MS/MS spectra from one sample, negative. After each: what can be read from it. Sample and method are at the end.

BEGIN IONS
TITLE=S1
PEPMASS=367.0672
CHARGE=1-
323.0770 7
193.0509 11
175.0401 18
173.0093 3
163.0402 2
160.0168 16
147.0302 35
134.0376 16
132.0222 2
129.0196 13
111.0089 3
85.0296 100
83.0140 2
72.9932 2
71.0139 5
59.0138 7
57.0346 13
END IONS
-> C16H15O10-; most likely C16H16O10 as [M-H]-. No structure assigned. CE 27.5.
Structure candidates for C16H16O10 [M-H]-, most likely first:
  5% COc1cc(C=CC(=O)OC(C(=O)O)C2OC(=O)C(O)C2O)ccc1O (in silico)
  4% COc1cc(C=CC(=O)OC(=O)CC(O)(CC(=O)O)C(=O)O)ccc1O
  3% COc1cc(C=CC(=O)OC2C(O)C(=O)OC2C(O)C(=O)O)ccc1O (in silico)
  88% not listed
Peak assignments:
  57.0346 C3H5O-
  59.0138 C2H3O2-
  71.0139 C3H3O2-
  85.0296 C4H5O2-
  129.0196 C5H5O4-
  134.0376 C8H6O2-•
  147.0302 C5H7O5-
  175.0401 C10H7O3-
  193.0509 C10H9O4-
  323.0770 C15H15O8-

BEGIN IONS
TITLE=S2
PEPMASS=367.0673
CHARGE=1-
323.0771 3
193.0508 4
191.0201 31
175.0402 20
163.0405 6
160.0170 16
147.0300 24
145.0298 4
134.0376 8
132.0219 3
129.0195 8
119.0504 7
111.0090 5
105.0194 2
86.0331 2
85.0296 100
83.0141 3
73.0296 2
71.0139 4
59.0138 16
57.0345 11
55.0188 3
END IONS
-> The ion is C16H15O10-. CE 27.5.
Peak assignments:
  57.0345 C3H5O-
  59.0138 C2H3O2-
  85.0296 C4H5O2-
  111.0090 C5H3O3-
  119.0504 C8H7O-
  129.0195 C5H5O4-
  147.0300 C5H7O5-
  163.0405 C9H7O3-
  175.0402 C10H7O3-
  191.0201 C6H7O7-

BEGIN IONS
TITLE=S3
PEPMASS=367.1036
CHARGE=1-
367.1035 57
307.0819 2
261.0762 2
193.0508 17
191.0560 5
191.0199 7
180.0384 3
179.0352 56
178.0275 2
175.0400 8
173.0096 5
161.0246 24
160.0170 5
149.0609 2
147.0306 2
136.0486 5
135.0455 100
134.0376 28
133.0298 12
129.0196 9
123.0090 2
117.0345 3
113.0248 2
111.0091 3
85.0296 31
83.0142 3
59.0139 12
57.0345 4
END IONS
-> C17H19O9-; most likely C17H20O9 as [M-H]-. No structure assigned. CE 27.5.
Structure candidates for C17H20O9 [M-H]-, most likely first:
  19% Methyl chlorogenate, COC(=O)C1(O)CC(O)C(O)C(OC(=O)C=Cc2ccc(O)c(O)c2)C1
  17% 3-O-caffeoyl-2-(2-butyl)-2-hydroxybutanedioic acid, CCC(C)C(O)(C(=O)O)C(OC(=O)C=Cc1ccc(O)c(O)c1)C(=O)O
  6% COC1(C(=O)O)CCC(OC(=O)C=Cc2ccc(O)c(O)c2)C(O)C1O
  4% 3-O-caffeoyl-1-methylquinic acid, COC1(C(=O)O)CC(O)C(O)C(OC(=O)C=Cc2ccc(O)c(O)c2)C1
  54% not listed
Peak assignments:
  57.0345 C3H5O-
  59.0139 C2H3O2-
  85.0296 C4H5O2-
  129.0196 C5H5O4-
  133.0298 C8H5O2-
  134.0376 C8H6O2-•
  135.0455 C8H7O2-
  161.0246 C9H5O3-
  173.0096 C6H5O6-
  175.0400 C10H7O3-
  179.0352 C9H7O4-
  191.0199 C6H7O7-
  191.0560 C7H11O6-
  193.0508 C10H9O4-
  367.1035 precursor

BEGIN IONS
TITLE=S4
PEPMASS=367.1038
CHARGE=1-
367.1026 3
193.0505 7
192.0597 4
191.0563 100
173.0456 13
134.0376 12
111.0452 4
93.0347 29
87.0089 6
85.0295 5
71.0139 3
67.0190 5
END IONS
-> [M-H]-, C17H20O9, COc1cc(C=CC(=O)OC2CC(O)(C(=O)O)CC(O)C2O)ccc1O, 3-O-Feruloylquinic acid [level 2]. Compound class: Organic oxygen compounds / Organooxygen compounds. CE 27.5.
Peak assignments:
  67.0190 C4H3O-
  71.0139 C3H3O2-
  85.0295 C4H5O2-
  87.0089 C3H3O3-
  93.0347 C6H5O-
  111.0452 C6H7O2-
  134.0376 C8H6O2-•
  173.0456 C7H9O5- (*C1CC(O)(C(=O)O)CC(O)C1O)
  191.0563 C7H11O6- quinate
  193.0505 C10H9O4- (*OC(=O)C=Cc1ccc(O)c(OC)c1)
  367.1026 precursor

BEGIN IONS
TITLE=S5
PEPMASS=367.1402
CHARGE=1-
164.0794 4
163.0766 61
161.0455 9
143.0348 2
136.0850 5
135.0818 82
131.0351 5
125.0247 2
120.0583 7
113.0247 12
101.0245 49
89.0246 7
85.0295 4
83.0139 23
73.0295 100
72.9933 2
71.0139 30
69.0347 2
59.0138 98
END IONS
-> C18H23O8-; most likely C18H24O8 as [M-H]-. No structure assigned. CE 27.5.
Peak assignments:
  59.0138 C2H3O2-
  71.0139 C3H3O2-
  73.0295 C3H5O2-
  83.0139 C4H3O2-
  85.0295 C4H5O2-
  89.0246 C3H5O3-
  101.0245 C4H5O3-
  113.0247 C5H5O3-
  131.0351 C5H7O4-
  135.0818 C9H11O-
  161.0455 C6H9O5-
  163.0766 C10H11O2-

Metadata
Organism listed for the study: Leonurus japonicus
Instrument: Q Exactive
Project: Reference metabolome of Leonurus japonicus, several tissues, redundant spectra removed
